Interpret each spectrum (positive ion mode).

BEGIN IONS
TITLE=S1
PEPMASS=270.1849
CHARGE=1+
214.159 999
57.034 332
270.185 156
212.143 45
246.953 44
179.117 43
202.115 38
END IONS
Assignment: Ion C18H24NO+, likely [M+H]+ of C18H23NO; structure open. Observed at 414 s.
Annotated peaks: 57.034: C3H5O+; 212.143: C15H18N+ (C3H6O lost); 214.159: C15H20N+ (C3H4O lost); 270.185: C18H24NO+ precursor

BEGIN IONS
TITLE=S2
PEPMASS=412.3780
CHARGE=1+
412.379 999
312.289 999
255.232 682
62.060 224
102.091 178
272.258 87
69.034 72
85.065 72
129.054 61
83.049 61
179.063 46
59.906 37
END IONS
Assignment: Ion C25H50NO3+, likely [M+H]+ of C25H49NO3; structure open. Likely class: Fatty Acyls. Observed at 386 s.
Ranked candidates for C25H49NO3 [M+H]+: CCCCCCCCCCCCCC(=O)OCCN1C(C)(C)CC(O)CC1(C)C (in silico), p=18%; not listed, p=82%
Annotated peaks: 62.060: C2H8NO+; 69.034: C4H5O+; 83.049: C5H7O+; 85.065: C5H9O+; 102.091: C5H12NO+; 129.054: C6H9O3+; 255.232: C16H31O2+ (C9H19NO lost); 272.258: C16H34NO2+ (C9H16O lost); 312.289: C19H38NO2+ (C6H12O lost); 412.379: C25H50NO3+ precursor

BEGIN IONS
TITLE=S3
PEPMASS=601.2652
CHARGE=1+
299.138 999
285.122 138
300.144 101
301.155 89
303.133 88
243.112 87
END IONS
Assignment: Composition C33H37N4O7+; not identified further. Likely class: Tetrapyrroles and derivatives. Observed at 290 s.
Annotated peaks: 243.112: C14H15N2O2+; 299.138: C17H19N2O3+; 301.155: C17H21N2O3+; 303.133: C16H19N2O4+

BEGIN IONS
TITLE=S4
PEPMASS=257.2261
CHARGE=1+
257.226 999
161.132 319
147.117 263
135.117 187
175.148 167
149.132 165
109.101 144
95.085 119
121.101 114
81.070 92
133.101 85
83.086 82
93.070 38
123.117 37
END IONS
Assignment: Composition C19H29+; not identified further. Likely class: Steroids and steroid derivatives. Observed at 268 s.
Ranked candidates: Androstane-3,17-diol, CC12CCC3C(CCC4CC(O)CCC43C)C1CCC2O as [M+H-2H2O]+, p=17%; CC12CCCC1C1CC=C3CC(O)CCC3(C)C1CC2 as [M+H-H2O]+, p=9%; CC12CCCC=C1CCC1C2CCC2(C)C(O)CCC12 as [M+H-H2O]+, p=9%; not listed, p=65%
Annotated peaks: 81.070: C6H9+ (C13H20 lost); 83.086: C6H11+ (C13H18 lost); 93.070: C7H9+ (C12H20 lost); 95.085: C7H11+ (C12H18 lost); 109.101: C8H13+ (C11H16 lost); 121.101: C9H13+ (C10H16 lost); 123.117: C9H15+ (C10H14 lost); 133.101: C10H13+ (C9H16 lost); 135.117: C10H15+ (C9H14 lost); 147.117: C11H15+ (C8H14 lost); 149.132: C11H17+ (C8H12 lost); 161.132: C12H17+ (C7H12 lost); 175.148: C13H19+ (C6H10 lost); 257.226: C19H29+ precursor

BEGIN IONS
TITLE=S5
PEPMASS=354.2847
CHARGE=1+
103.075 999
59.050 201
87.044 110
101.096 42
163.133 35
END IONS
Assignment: Ion C17H40NO6+, likely [M+NH4]+ of C17H36O6; structure open. Likely class: Organooxygen compounds. Observed at 344 s.
Ranked candidates for C17H36O6 [M+NH4]+: CCCCOCCOCCOCOCCOCCOCCCC, p=42%; not listed, p=58%
Annotated peaks: 59.050: C3H7O+; 87.044: C4H7O2+; 101.096: C6H13O+; 103.075: C5H11O2+

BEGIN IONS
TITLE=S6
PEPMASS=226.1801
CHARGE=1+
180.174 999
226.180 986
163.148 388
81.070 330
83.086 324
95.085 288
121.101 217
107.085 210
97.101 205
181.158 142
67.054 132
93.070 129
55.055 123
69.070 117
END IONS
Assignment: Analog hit: FA 13:1;O2 | [M+H-H2O]+ | delta -0.9840 | +HN -O. That gives C13H24NO2+. Reads as O replaced by NH (such as acid to amide). Treat the relationship as a lead only. Observed at 258 s.
Annotated peaks: 55.055: C4H7+ (C9H17NO2 lost); 67.054: C5H7+ (C8H17NO2 lost); 69.070: C5H9+ (C8H15NO2 lost); 81.070: C6H9+ (C7H15NO2 lost); 83.086: C6H11+ (C7H13NO2 lost); 93.070: C7H9+ (C6H15NO2 lost); 95.085: C7H11+ (C6H13NO2 lost); 97.101: C7H13+ (C6H11NO2 lost); 107.085: C8H11+ (C5H13NO2 lost); 121.101: C9H13+ (C4H11NO2 lost); 163.148: C12H19+ (CH5NO2 lost); 180.174: C12H22N+ (CH2O2 lost); 181.158: C12H21O+ (CH3NO lost); 226.180: C13H24NO2+ precursor

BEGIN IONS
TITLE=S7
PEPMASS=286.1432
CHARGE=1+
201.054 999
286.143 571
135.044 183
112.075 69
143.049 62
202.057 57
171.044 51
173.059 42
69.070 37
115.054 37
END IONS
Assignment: Putatively Piperine (C17H19NO3, [M+H]+): O=C(C=CC=Cc1ccc2c(c1)OCO2)N1CCCCC1. Belongs to Alkaloids and derivatives. Observed at 317 s.
Annotated peaks: 69.070: C5H9+; 112.075: C6H10NO+ (C11H10O2 lost); 115.054: C9H7+ (C8H13NO3 lost); 135.044: C8H7O2+ (C9H13NO lost); 143.049: C10H7O+ (C7H13NO2 lost); 171.044: C11H7O2+ (C6H13NO lost); 173.059: C11H9O2+ (C6H11NO lost); 201.054: C12H9O3+ (C5H11N lost); 286.143: C17H20NO3+ precursor

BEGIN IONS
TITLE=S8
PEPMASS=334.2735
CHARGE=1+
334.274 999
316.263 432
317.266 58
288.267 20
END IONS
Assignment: Composition C21H36NO2+; not identified further. Observed at 310 s.
Annotated peaks: 288.267: C20H34N+ (CH2O2 lost); 316.263: C21H34NO+ (H2O lost); 334.274: C21H36NO2+ precursor

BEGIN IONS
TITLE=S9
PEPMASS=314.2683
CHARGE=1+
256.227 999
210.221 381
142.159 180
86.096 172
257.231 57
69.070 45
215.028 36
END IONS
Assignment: Tentative composition C18H36NO3+. Likely class: Carboxylic acids and derivatives. Observed at 279 s.
Annotated peaks: 69.070: C5H9+; 86.096: C5H12N+; 142.159: C9H20N+ (C9H16O3 lost); 210.221: C14H28N+ (C4H8O3 lost); 256.227: C15H30NO2+ (C3H6O lost)

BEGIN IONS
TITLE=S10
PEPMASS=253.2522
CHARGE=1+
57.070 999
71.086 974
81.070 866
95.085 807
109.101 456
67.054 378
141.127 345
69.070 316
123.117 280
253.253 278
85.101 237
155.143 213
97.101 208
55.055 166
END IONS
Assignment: Composition C17H33O+; not identified further. Likely class: Fatty Acyls. Observed at 415 s.
Annotated peaks: 55.055: C4H7+ (C13H26O lost); 57.070: C4H9+ (C13H24O lost); 67.054: C5H7+ (C12H26O lost); 69.070: C5H9+ (C12H24O lost); 71.086: C5H11+ (C12H22O lost); 81.070: C6H9+ (C11H24O lost); 85.101: C6H13+ (C11H20O lost); 95.085: C7H11+ (C10H22O lost); 97.101: C7H13+ (C10H20O lost); 109.101: C8H13+ (C9H20O lost); 123.117: C9H15+ (C8H18O lost); 141.127: C9H17O+ (C8H16 lost); 155.143: C10H19O+ (C7H14 lost); 253.253: C17H33O+ precursor

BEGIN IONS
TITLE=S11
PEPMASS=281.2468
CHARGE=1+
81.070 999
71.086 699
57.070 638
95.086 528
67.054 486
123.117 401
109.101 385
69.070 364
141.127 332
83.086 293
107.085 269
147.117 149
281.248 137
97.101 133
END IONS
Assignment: Composition C18H33O2+; not identified further. Likely class: Fatty Acyls. Observed at 432 s.
Annotated peaks: 57.070: C4H9+; 67.054: C5H7+; 69.070: C5H9+; 71.086: C5H11+; 81.070: C6H9+; 83.086: C6H11+ (C12H22O2 lost); 95.086: C7H11+ (C11H22O2 lost); 97.101: C7H13+ (C11H20O2 lost); 107.085: C8H11+ (C10H22O2 lost); 109.101: C8H13+ (C10H20O2 lost); 123.117: C9H15+ (C9H18O2 lost); 141.127: C9H17O+ (C9H16O lost); 147.117: C11H15+ (C7H18O2 lost); 281.248: C18H33O2+ precursor

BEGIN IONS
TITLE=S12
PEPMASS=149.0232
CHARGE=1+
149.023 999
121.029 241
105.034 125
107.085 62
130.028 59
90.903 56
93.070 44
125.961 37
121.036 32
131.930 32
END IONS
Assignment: Composition C8H5O3+; not identified further. Observed at 269 s.
Annotated peaks: 105.034: C7H5O+ (CO2 lost); 121.029: C7H5O2+ (CO lost); 149.023: C8H5O3+ precursor

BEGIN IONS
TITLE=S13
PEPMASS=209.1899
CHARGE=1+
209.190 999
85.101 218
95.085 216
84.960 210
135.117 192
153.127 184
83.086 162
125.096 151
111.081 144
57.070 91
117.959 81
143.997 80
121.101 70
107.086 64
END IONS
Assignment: Composition C14H25O+; not identified further. Observed at 319 s.
Ranked candidates for C14H26O2 [M+H-H2O]+: 2,4,7,9-Tetramethyl-5-decyne-4,7-diol, CC(C)CC(C)(O)C#CC(C)(O)CC(C)C, p=30%; not listed, p=70%
Annotated peaks: 57.070: C4H9+ (C10H16O lost); 83.086: C6H11+ (C8H14O lost); 85.101: C6H13+ (C8H12O lost); 95.085: C7H11+ (C7H14O lost); 107.086: C8H11+ (C6H14O lost); 111.081: C7H11O+ (C7H14 lost); 121.101: C9H13+ (C5H12O lost); 125.096: C8H13O+ (C6H12 lost); 135.117: C10H15+ (C4H10O lost); 153.127: C10H17O+ (C4H8 lost); 209.190: C14H25O+ precursor

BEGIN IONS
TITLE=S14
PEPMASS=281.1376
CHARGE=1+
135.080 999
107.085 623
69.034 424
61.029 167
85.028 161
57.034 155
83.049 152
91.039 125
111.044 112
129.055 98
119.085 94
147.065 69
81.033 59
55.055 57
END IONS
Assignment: Composition C15H21O5+; not identified further. Observed at 333 s.
Ranked candidates for C15H22O6 [M+H-H2O]+: Cc1ccc(C2OC(CO)C(O)C(C(O)CO)O2)cc1C, p=27%; Cc1ccc(C2OCC(O)C(C(O)C(O)CO)O2)cc1C, p=9%; Cc1ccc(C2OCC(O)C(C(O)C(O)CO)O2)c(C)c1, p=7%; not listed, p=57%
Annotated peaks: 55.055: C4H7+; 57.034: C3H5O+; 61.029: C2H5O2+; 69.034: C4H5O+; 81.033: C5H5O+; 83.049: C5H7O+ (C10H14O4 lost); 85.028: C4H5O2+ (C11H16O3 lost); 91.039: C3H7O3+ (C12H14O2 lost); 107.085: C8H11+ (C7H10O5 lost); 111.044: C6H7O2+ (C9H14O3 lost); 119.085: C9H11+ (C6H10O5 lost); 129.055: C6H9O3+ (C9H12O2 lost); 135.080: C9H11O+ (C6H10O4 lost); 147.065: C6H11O4+ (C9H10O lost)

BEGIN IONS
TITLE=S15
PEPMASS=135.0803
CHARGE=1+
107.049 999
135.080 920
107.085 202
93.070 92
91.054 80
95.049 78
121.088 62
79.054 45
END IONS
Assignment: Composition C9H11O+; not identified further. Likely class: Phenol ethers. Observed at 273 s.
Annotated peaks: 79.054: C6H7+ (C3H4O lost); 91.054: C7H7+ (C2H4O lost); 93.070: C7H9+ (C2H2O lost); 95.049: C6H7O+ (C3H4 lost); 107.049: C7H7O+ (C2H4 lost); 107.085: C8H11+ (CO lost); 135.080: C9H11O+ precursor

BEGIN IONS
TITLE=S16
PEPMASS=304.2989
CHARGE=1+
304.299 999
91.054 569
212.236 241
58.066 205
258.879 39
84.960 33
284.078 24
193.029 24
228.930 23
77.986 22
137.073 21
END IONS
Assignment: [M]+ of C21H38N: Benzododecinium, CCCCCCCCCCCC[N+](C)(C)Cc1ccccc1, or an isomer much like it. Likely class: Benzene and substituted derivatives. Observed at 374 s.
Ranked candidates for C21H38N [M]+: Benzododecinium, CCCCCCCCCCCC[N+](C)(C)Cc1ccccc1, p=96%; not listed, p=4%
Annotated peaks: 58.066: C3H8N+; 91.054: C7H7+; 212.236: C14H30N+ (C7H8 lost); 304.299: C21H38N+ precursor

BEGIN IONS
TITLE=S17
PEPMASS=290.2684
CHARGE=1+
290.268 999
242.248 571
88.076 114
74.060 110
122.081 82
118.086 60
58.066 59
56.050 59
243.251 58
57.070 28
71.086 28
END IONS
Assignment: Ion C16H36NO3+, likely [M+H]+ of C16H35NO3; structure open. Likely class: Organonitrogen compounds. Observed at 304 s.
Ranked candidates for C16H35NO3 [M+H]+: N,N-bis(2-hydroxyethyl)dodecan-1-amine oxide, CCCCCCCCCCCC[N+]([O-])(CCO)CCO, p=49%; not listed, p=51%
Annotated peaks: 56.050: C3H6N+; 57.070: C4H9+; 58.066: C3H8N+; 71.086: C5H11+; 74.060: C3H8NO+; 88.076: C4H10NO+; 118.086: C5H12NO2+ (C11H24O lost); 122.081: C4H12NO3+ (C12H24 lost); 242.248: C15H32NO+ (CH4O2 lost); 290.268: C16H36NO3+ precursor

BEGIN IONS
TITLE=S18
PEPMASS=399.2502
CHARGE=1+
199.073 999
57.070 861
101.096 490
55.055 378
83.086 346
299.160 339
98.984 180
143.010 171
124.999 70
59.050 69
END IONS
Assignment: C18H39O7P, seen as [M+H]+; assigned to Tri(butoxyethyl)phosphate, CCCCOCCOP(=O)(OCCOCCCC)OCCOCCCC. Observed at 394 s.
Ranked candidates for C18H39O7P [M+H]+: Tri(butoxyethyl)phosphate, CCCCOCCOP(=O)(OCCOCCCC)OCCOCCCC, p=97%; not listed, p=3%
Annotated peaks: 55.055: C4H7+; 57.070: C4H9+; 59.050: C3H7O+; 83.086: C6H11+; 98.984: H4O4P+; 101.096: C6H13O+; 124.999: C2H6O4P+; 143.010: C2H8O5P+; 199.073: C6H16O5P+

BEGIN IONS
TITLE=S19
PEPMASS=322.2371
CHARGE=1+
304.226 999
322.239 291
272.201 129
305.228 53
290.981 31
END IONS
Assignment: Ion C19H32NO3+, likely [M+H]+ of C19H31NO3; structure open. Observed at 262 s.
Annotated peaks: 272.201: C18H26NO+ (CH6O2 lost); 304.226: C19H30NO2+ (H2O lost); 322.239: C19H32NO3+ precursor

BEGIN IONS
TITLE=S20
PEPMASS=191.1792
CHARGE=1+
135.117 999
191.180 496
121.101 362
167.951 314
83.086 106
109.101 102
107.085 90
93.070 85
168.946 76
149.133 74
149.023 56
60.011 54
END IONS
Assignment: Composition C14H23+; not identified further. Observed at 319 s.
Ranked candidates for C14H24O [M+H-H2O]+: CC(C)=CC1(O)C2(C)CCC(C2)C1(C)C, p=8%; 2-methyl-4-(2,6,6-trimethylcyclohexen-1-yl)but-3-en-2-ol, CC1=C(C=CC(C)(C)O)C(C)(C)CCC1, p=4%; 1,2,3,3,5,6-hexamethylbicyclo[2.2.2]oct-5-en-2-ol, CC1=C(C)C2(C)CCC1C(C)(C)C2(C)O, p=3%; not listed, p=85%
Annotated peaks: 83.086: C6H11+ (C8H12 lost); 93.070: C7H9+ (C7H14 lost); 107.085: C8H11+ (C6H12 lost); 109.101: C8H13+ (C6H10 lost); 121.101: C9H13+ (C5H10 lost); 135.117: C10H15+ (C4H8 lost); 149.133: C11H17+ (C3H6 lost); 191.180: C14H23+ precursor

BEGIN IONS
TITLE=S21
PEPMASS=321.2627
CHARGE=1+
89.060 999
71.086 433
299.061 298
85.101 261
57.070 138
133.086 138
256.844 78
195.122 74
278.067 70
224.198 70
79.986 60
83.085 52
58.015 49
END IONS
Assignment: Ion C17H37O5+, likely [M+H]+ of C17H36O5; structure open. Likely class: Organooxygen compounds. Observed at 354 s.
Ranked candidates for C17H36O5 [M+H]+: 2-[2-[2-(2-nonoxyethoxy)ethoxy]ethoxy]ethanol, CCCCCCCCCOCCOCCOCCOCCO, p=30%; 2-[2-[2-[2-(7-methyloctoxy)ethoxy]ethoxy]ethoxy]ethanol, CC(C)CCCCCCOCCOCCOCCOCCO, p=4%; not listed, p=66%
Annotated peaks: 57.070: C4H9+; 71.086: C5H11+; 83.085: C6H11+; 85.101: C6H13+; 195.122: C8H19O5+ (C9H18 lost)

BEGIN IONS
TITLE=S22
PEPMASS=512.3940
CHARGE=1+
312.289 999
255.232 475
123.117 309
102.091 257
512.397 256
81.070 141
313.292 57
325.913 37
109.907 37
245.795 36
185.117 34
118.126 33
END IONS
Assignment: Tentative composition C29H54NO6+. Observed at 397 s.
Annotated peaks: 81.070: C6H9+; 102.091: C5H12NO+; 123.117: C9H15+; 255.232: C16H31O2+; 312.289: C19H38NO2+; 512.397: C29H54NO6+ precursor

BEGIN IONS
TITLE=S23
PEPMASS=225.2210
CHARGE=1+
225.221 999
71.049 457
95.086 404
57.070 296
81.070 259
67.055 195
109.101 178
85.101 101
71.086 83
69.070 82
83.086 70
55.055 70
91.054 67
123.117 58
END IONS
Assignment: Composition C15H29O+; not identified further. Observed at 416 s.
Annotated peaks: 55.055: C4H7+ (C11H22O lost); 57.070: C4H9+ (C11H20O lost); 67.055: C5H7+ (C10H22O lost); 69.070: C5H9+ (C10H20O lost); 71.049: C4H7O+ (C11H22 lost); 71.086: C5H11+ (C10H18O lost); 81.070: C6H9+ (C9H20O lost); 83.086: C6H11+ (C9H18O lost); 85.101: C6H13+ (C9H16O lost); 95.086: C7H11+ (C8H18O lost); 109.101: C8H13+ (C7H16O lost); 123.117: C9H15+ (C6H14O lost); 225.221: C15H29O+ precursor

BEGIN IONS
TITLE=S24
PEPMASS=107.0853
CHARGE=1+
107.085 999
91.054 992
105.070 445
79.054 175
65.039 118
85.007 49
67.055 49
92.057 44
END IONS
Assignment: Composition C8H11+; not identified further. Observed at 333 s.
Annotated peaks: 65.039: C5H5+ (C3H6 lost); 67.055: C5H7+ (C3H4 lost); 79.054: C6H7+ (C2H4 lost); 91.054: C7H7+ (CH4 lost); 107.085: C8H11+ precursor

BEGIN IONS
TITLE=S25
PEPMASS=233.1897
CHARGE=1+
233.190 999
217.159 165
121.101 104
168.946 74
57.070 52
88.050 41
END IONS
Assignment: Composition C16H25O+; not identified further. Observed at 417 s.
Annotated peaks: 57.070: C4H9+ (C12H16O lost); 121.101: C9H13+ (C7H12O lost); 217.159: C15H21O+ (CH4 lost); 233.190: C16H25O+ precursor

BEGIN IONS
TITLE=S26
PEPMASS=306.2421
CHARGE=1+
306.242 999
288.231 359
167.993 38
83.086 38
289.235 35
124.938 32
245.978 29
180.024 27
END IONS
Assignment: Composition C19H32NO2+; not identified further. Observed at 269 s.
Annotated peaks: 83.086: C6H11+; 288.231: C19H30NO+ (H2O lost); 306.242: C19H32NO2+ precursor

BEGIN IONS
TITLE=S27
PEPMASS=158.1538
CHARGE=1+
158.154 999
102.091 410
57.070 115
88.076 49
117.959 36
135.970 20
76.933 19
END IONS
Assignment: Ion C9H20NO+, likely [M+H]+ of C9H19NO; structure open. Observed at 275 s.
Annotated peaks: 57.070: C4H9+ (C5H11NO lost); 88.076: C4H10NO+ (C5H10 lost); 102.091: C5H12NO+ (C4H8 lost); 158.154: C9H20NO+ precursor

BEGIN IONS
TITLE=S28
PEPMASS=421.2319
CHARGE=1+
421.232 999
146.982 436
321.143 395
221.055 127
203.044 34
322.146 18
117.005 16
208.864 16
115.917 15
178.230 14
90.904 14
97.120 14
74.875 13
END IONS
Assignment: Ion C18H39NaO7P+, likely [M+Na]+ of C18H39O7P; structure open. Likely class: Organic phosphoric acids and derivatives. Observed at 394 s.
Ranked candidates for C18H39O7P [M+Na]+: Tri(butoxyethyl)phosphate, CCCCOCCOP(=O)(OCCOCCCC)OCCOCCCC, p=17%; not listed, p=83%
Annotated peaks: 146.982: C2H5NaO4P+; 203.044: C6H13NaO4P+; 221.055: C6H15NaO5P+; 321.143: C12H27NaO6P+ (C6H12O lost); 421.232: C18H39NaO7P+ precursor

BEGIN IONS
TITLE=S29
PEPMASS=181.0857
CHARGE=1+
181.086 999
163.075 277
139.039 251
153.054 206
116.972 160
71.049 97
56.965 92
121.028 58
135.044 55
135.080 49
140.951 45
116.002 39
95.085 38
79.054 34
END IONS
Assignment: Ion C10H13O3+, likely [M+H]+ of C10H12O3; structure open. Observed at 265 s.
Ranked candidates for C10H12O3 [M+H]+: 1-(2,4-Dihydroxyphenyl)-1-butanone, CCCC(=O)c1ccc(O)cc1O, p=7%; 4-hydroxy-6-[(E)-pent-1-enyl]pyran-2-one, CCCC=Cc1cc(O)cc(=O)o1, p=5%; not listed, p=88%
Annotated peaks: 71.049: C4H7O+ (C6H6O2 lost); 79.054: C6H7+ (C4H6O3 lost); 95.085: C7H11+ (C3H2O3 lost); 121.028: C7H5O2+ (C3H8O lost); 135.044: C8H7O2+ (C2H6O lost); 135.080: C9H11O+ (CH2O2 lost); 139.039: C7H7O3+ (C3H6 lost); 153.054: C8H9O3+ (C2H4 lost); 163.075: C10H11O2+ (H2O lost); 181.086: C10H13O3+ precursor

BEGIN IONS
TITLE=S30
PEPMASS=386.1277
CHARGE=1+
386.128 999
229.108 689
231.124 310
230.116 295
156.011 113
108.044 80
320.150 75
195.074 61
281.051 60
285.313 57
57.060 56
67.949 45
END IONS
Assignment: Ion C18H20N5O3S+, likely [M+H]+ of C18H19N5O3S; structure open. Observed at 309 s.
Ranked candidates for C18H19N5O3S [M+H]+: Nc1ccc(S(=O)(=O)Nc2nc3ccccc3nc2N2CCOCC2)cc1, p=11%; not listed, p=89%
Annotated peaks: 108.044: C6H6NO+; 156.011: C6H6NO2S+; 229.108: C12H13N4O+ (C6H7NO2S lost); 230.116: C12H14N4O+•; 231.124: C12H15N4O+ (C6H5NO2S lost); 320.150: C18H18N5O+ (H2O2S lost); 386.128: C18H20N5O3S+ precursor

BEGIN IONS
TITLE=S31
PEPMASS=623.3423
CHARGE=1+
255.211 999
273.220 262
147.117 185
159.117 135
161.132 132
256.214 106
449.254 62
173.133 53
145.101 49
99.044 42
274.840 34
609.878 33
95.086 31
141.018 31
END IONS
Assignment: Ion C33H51O11+, likely [M+H]+ of C33H50O11; structure open. Observed at 326 s.
Ranked candidates for C33H50O11 [M+H]+: CC1C2C(CC3C4CCC5CC(OC6OC(C(=O)O)C(O)C(O)C6O)CCC5(C)C4CCC32C)OC12CCC(C(=O)O)CO2 (in silico), p=14%; not listed, p=86%
Annotated peaks: 99.044: C5H7O2+; 145.101: C11H13+; 147.117: C11H15+; 159.117: C12H15+; 161.132: C12H17+; 173.133: C13H17+; 255.211: C19H27+; 273.220: C19H29O+; 449.254: C25H37O7+ (C8H14O4 lost)

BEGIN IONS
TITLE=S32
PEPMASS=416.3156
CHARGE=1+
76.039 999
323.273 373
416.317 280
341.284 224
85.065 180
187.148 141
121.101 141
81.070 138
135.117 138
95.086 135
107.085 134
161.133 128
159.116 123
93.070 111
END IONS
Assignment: Composition C26H42NO3+; not identified further. Likely class: Steroids and steroid derivatives. Observed at 292 s.
Annotated peaks: 76.039: C2H6NO2+; 81.070: C6H9+; 85.065: C5H9O+; 93.070: C7H9+; 95.086: C7H11+; 107.085: C8H11+; 121.101: C9H13+; 135.117: C10H15+; 159.116: C12H15+; 161.133: C12H17+; 187.148: C14H19+; 323.273: C24H35+ (C2H7NO3 lost); 341.284: C24H37O+ (C2H5NO2 lost); 416.317: C26H42NO3+ precursor

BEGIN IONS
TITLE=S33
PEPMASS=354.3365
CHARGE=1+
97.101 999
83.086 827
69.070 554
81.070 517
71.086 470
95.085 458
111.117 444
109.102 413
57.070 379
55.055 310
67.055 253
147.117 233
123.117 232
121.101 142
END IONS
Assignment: Composition C22H44NO2+; not identified further. Observed at 396 s.
Annotated peaks: 55.055: C4H7+; 57.070: C4H9+; 67.055: C5H7+; 69.070: C5H9+; 71.086: C5H11+; 81.070: C6H9+; 83.086: C6H11+; 95.085: C7H11+; 97.101: C7H13+; 109.102: C8H13+; 111.117: C8H15+; 121.101: C9H13+; 123.117: C9H15+; 147.117: C11H15+

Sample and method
Organism or sample type: Homo sapiens
Mass spectrometer: Q Exactive
Study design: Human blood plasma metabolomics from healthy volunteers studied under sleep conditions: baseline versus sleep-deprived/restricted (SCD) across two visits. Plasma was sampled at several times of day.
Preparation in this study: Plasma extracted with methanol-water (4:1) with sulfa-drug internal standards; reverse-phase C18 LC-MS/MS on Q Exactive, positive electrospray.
Sample metadata: method: C18 positive mode Q Exactive; material: blood plasma; clinical group: sleep deprivation; sampling clock time: 23:15; time: Visit2; extract: methanol-water (4:1)
Study: ONR Primary - Human-Plasma
